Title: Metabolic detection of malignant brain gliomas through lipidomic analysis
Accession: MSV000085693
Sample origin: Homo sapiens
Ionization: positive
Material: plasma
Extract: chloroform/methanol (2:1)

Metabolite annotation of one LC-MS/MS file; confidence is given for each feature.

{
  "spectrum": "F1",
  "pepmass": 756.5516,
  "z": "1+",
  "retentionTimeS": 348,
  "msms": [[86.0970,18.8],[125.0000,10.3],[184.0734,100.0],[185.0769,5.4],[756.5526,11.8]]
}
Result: PC 34:3, C42H78NO8P, [M+H]+; phosphatidylcholine by its class-specific fragments.
Fragment ions: m/z 756.5526 C42H79NO8P+ precursor; m/z 125.0000 C2H6O4P+; m/z 86.0970 C5H12N+

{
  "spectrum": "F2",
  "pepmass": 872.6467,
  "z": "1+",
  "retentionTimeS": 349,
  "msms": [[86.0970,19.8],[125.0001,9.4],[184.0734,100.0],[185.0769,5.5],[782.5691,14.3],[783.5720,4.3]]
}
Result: Lipid: PC O-44:8 (C52H90NO7P, [M+H]+). Only the total of carbons and double bonds is known.
Fragment ions: m/z 782.5691 C48H79O6P+•; m/z 125.0001 C2H6O4P+; m/z 86.0970 C5H12N+

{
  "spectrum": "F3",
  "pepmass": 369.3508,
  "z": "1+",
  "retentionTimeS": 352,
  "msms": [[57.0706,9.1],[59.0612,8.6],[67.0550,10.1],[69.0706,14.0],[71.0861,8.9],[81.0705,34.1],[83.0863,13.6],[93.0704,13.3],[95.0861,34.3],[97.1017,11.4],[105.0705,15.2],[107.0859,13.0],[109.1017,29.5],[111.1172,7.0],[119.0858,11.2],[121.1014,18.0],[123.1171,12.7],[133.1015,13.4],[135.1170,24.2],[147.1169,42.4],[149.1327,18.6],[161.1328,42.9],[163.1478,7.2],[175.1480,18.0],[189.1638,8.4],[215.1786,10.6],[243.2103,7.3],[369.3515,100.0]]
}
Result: Ion formula C27H45+; adduct and structure open. Likely class: Steroids and steroid derivatives. Confidence 1.00.
Fragment ions: m/z 369.3515 C27H45+ precursor; m/z 243.2103 C18H27+; m/z 189.1638 C14H21+; m/z 175.1480 C13H19+; m/z 163.1478 C12H19+; m/z 161.1328 C12H17+; m/z 149.1327 C11H17+; m/z 147.1169 C11H15+; m/z 135.1170 C10H15+; m/z 133.1015 C10H13+; m/z 123.1171 C9H15+; m/z 121.1014 C9H13+; m/z 119.0858 C9H11+; m/z 111.1172 C8H15+; m/z 109.1017 C8H13+; m/z 107.0859 C8H11+; m/z 105.0705 C8H9+; m/z 97.1017 C7H13+; m/z 95.0861 C7H11+; m/z 93.0704 C7H9+; m/z 83.0863 C6H11+; m/z 81.0705 C6H9+; m/z 71.0861 C5H11+; m/z 69.0706 C5H9+; m/z 67.0550 C5H7+; m/z 57.0706 C4H9+

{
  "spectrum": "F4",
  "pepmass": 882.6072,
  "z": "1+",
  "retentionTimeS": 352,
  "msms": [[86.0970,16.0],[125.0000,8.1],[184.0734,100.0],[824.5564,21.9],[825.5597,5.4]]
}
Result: Ion C52H85NO8P+, likely [M+H]+ of C52H84NO8P; structure open. Confidence 0.97.
Fragment ions: m/z 125.0000 C2H6O4P+; m/z 86.0970 C5H12N+

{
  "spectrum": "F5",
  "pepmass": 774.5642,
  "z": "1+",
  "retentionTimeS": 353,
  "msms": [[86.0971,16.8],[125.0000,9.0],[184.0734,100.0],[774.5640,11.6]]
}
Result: Ion formula C42H81NO9P+; adduct and structure open. Likely class: Glycerophospholipids. Confidence 0.95.
Fragment ions: m/z 774.5640 C42H81NO9P+ precursor; m/z 125.0000 C2H6O4P+; m/z 86.0971 C5H12N+

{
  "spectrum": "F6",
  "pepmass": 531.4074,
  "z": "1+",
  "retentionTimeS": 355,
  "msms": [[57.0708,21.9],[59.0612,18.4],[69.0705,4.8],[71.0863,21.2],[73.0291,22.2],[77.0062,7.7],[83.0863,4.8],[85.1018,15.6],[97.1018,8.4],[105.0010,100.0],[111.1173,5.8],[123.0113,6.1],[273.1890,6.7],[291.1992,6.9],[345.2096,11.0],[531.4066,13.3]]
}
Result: C30H58O5S, [M+H]+: CCCCCCCCCCCCOC(=O)CCSCCC(=O)OCCCCCCC(O)CCCCC or an isomer (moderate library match). Chain isomers are possible.
Fragment ions: m/z 531.4066 C30H59O5S+ precursor; m/z 345.2096 C18H33O4S+; m/z 291.1992 C15H31O3S+; m/z 273.1890 C15H29O2S+; m/z 123.0113 C3H7O3S+; m/z 111.1173 C8H15+; m/z 105.0010 C3H5O2S+; m/z 97.1018 C7H13+; m/z 85.1018 C6H13+; m/z 83.0863 C6H11+; m/z 77.0062 C2H5OS+; m/z 73.0291 C3H5O2+; m/z 71.0863 C5H11+

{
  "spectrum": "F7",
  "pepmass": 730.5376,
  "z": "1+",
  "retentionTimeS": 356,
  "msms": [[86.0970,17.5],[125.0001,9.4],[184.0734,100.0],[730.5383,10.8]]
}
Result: PC 32:2, C40H76NO8P, [M+H]+; phosphatidylcholine by its class-specific fragments.
Fragment ions: m/z 730.5383 C40H77NO8P+ precursor; m/z 125.0001 C2H6O4P+; m/z 86.0970 C5H12N+

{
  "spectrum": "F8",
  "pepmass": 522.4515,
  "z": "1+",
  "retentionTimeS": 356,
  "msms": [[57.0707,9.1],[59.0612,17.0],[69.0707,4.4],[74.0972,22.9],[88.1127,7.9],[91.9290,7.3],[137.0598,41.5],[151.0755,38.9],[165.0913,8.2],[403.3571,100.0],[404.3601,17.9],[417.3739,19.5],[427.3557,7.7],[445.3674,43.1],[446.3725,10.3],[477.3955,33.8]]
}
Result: Ion formula C32H60NO4+; adduct and structure open. Confidence 0.92.
Fragment ions: m/z 477.3955 C30H53O4+; m/z 445.3674 C29H49O3+; m/z 417.3739 C28H49O2+; m/z 403.3571 C27H47O2+; m/z 165.0913 C10H13O2+; m/z 151.0755 C9H11O2+; m/z 137.0598 C8H9O2+; m/z 69.0707 C5H9+; m/z 57.0707 C4H9+

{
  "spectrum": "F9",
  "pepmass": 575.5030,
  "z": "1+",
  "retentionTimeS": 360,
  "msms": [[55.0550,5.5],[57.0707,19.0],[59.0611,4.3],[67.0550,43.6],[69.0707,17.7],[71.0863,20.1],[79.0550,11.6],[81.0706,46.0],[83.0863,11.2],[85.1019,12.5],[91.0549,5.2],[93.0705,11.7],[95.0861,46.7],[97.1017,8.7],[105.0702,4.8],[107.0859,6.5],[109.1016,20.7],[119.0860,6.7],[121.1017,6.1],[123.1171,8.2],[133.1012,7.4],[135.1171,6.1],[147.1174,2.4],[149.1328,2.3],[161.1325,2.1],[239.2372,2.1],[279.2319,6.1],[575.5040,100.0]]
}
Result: Ion C37H67O4+, likely [M+H-H2O]+ of C37H68O5; structure open. Likely class: Glycerolipids. Confidence 0.94.
Fragment ions: m/z 575.5040 C37H67O4+ precursor; m/z 279.2319 C18H31O2+; m/z 239.2372 C16H31O+; m/z 161.1325 C12H17+; m/z 149.1328 C11H17+; m/z 147.1174 C11H15+; m/z 135.1171 C10H15+; m/z 133.1012 C10H13+; m/z 123.1171 C9H15+; m/z 121.1017 C9H13+; m/z 119.0860 C9H11+; m/z 109.1016 C8H13+; m/z 107.0859 C8H11+; m/z 105.0702 C8H9+; m/z 97.1017 C7H13+; m/z 95.0861 C7H11+; m/z 93.0705 C7H9+; m/z 91.0549 C7H7+; m/z 85.1019 C6H13+; m/z 83.0863 C6H11+; m/z 81.0706 C6H9+; m/z 79.0550 C6H7+; m/z 71.0863 C5H11+; m/z 69.0707 C5H9+; m/z 67.0550 C5H7+; m/z 57.0707 C4H9+; m/z 55.0550 C4H7+

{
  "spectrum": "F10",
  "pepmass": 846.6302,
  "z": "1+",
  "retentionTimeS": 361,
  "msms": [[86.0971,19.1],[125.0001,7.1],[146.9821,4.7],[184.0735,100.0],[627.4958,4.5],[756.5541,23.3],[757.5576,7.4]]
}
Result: No confident match or formula.

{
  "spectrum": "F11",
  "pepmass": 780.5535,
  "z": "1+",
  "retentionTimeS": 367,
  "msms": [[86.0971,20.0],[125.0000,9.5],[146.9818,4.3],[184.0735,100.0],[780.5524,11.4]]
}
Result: Ion C44H79NO8P+, likely [M+H]+ of C44H78NO8P; structure open. Likely class: Glycerophospholipids. Confidence 0.99.
Fragment ions: m/z 780.5524 C44H79NO8P+ precursor; m/z 125.0000 C2H6O4P+; m/z 86.0971 C5H12N+

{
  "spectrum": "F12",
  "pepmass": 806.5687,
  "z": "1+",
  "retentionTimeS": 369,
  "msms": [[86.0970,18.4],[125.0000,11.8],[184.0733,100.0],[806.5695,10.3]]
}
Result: phosphatidylcholine; PC 38:6; C46H80NO8P; [M+H]+.
Fragment ions: m/z 806.5695 C46H81NO8P+ precursor; m/z 125.0000 C2H6O4P+; m/z 86.0970 C5H12N+

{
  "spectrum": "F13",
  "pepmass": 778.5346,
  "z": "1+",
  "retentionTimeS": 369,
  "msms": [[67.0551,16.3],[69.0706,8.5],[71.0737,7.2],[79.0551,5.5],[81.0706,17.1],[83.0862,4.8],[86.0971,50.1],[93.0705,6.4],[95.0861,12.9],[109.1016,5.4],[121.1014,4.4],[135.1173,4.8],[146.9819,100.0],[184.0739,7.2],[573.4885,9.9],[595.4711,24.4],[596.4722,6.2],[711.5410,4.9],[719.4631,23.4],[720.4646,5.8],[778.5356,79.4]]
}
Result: Ion C42H78NNaO8P+, likely [M+Na]+ of C42H78NO8P; structure open. Likely class: Glycerophospholipids. Confidence 0.92.
Fragment ions: m/z 778.5356 C42H78NNaO8P+ precursor; m/z 719.4631 C39H69NaO8P+; m/z 146.9819 C2H5NaO4P+; m/z 135.1173 C10H15+; m/z 121.1014 C9H13+; m/z 109.1016 C8H13+; m/z 95.0861 C7H11+; m/z 93.0705 C7H9+; m/z 86.0971 C5H12N+; m/z 83.0862 C6H11+; m/z 81.0706 C6H9+; m/z 79.0551 C6H7+; m/z 69.0706 C5H9+; m/z 67.0551 C5H7+

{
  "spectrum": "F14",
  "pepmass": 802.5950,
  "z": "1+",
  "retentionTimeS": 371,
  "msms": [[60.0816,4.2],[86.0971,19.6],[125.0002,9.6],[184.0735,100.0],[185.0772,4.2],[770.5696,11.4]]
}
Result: Lipid PC 36:2;O (C44H84NO9P, [M+H]+); chains and positions are not fixed. Confidence 0.92.
Fragment ions: m/z 770.5696 C43H81NO8P+; m/z 125.0002 C2H6O4P+; m/z 86.0971 C5H12N+; m/z 60.0816 C3H10N+

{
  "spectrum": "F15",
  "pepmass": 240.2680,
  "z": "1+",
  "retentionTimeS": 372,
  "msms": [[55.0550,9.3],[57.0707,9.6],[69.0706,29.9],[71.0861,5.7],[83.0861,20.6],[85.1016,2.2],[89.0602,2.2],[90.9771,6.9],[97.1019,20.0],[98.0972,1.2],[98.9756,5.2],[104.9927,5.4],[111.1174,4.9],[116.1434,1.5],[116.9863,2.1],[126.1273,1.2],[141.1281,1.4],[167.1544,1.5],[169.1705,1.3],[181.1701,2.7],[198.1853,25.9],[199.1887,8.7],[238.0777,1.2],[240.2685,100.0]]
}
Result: Ion formula C16H34N+; adduct and structure open. Confidence 1.00.
Fragment ions: m/z 240.2685 C16H34N+ precursor; m/z 126.1273 C8H16N+; m/z 116.1434 C7H18N+; m/z 111.1174 C8H15+; m/z 98.0972 C6H12N+; m/z 97.1019 C7H13+; m/z 85.1016 C6H13+; m/z 83.0861 C6H11+; m/z 71.0861 C5H11+; m/z 69.0706 C5H9+; m/z 57.0707 C4H9+; m/z 55.0550 C4H7+

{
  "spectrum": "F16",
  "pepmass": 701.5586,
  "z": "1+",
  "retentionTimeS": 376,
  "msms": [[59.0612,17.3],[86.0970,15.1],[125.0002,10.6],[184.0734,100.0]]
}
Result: Fragments are those of a sphingomyelin. Mass fits SM 34:2;O2, C39H77N2O6P, as [M+H]+.
Fragment ions: m/z 125.0002 C2H6O4P+; m/z 86.0970 C5H12N+; m/z 59.0612 C2H7N2+

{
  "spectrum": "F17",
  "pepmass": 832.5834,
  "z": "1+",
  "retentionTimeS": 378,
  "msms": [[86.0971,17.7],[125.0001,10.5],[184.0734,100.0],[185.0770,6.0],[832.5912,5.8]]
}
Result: phosphatidylcholine; PC 40:7; C48H82NO8P; [M+H]+.
Fragment ions: m/z 832.5912 C48H83NO8P+ precursor; m/z 125.0001 C2H6O4P+; m/z 86.0971 C5H12N+

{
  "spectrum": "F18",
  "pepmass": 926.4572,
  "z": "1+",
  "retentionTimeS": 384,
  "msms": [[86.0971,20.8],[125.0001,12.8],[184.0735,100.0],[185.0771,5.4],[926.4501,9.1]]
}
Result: Unassigned.

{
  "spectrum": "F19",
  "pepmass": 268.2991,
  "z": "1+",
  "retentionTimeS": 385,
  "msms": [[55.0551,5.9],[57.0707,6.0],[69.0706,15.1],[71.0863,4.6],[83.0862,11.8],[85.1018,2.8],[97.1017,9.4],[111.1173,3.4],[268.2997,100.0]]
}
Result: Ion formula C18H38N+; adduct and structure open. Confidence 1.00.
Fragment ions: m/z 268.2997 C18H38N+ precursor; m/z 111.1173 C8H15+; m/z 97.1017 C7H13+; m/z 85.1018 C6H13+; m/z 83.0862 C6H11+; m/z 71.0863 C5H11+; m/z 69.0706 C5H9+; m/z 57.0707 C4H9+; m/z 55.0551 C4H7+

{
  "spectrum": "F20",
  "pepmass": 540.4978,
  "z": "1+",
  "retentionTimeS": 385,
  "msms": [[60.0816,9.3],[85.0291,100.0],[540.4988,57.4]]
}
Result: Lipid: CAR 26:0 (C33H65NO4, [M+H]+).
Fragment ions: m/z 540.4988 C33H66NO4+ precursor; m/z 85.0291 C4H5O2+; m/z 60.0816 C3H10N+
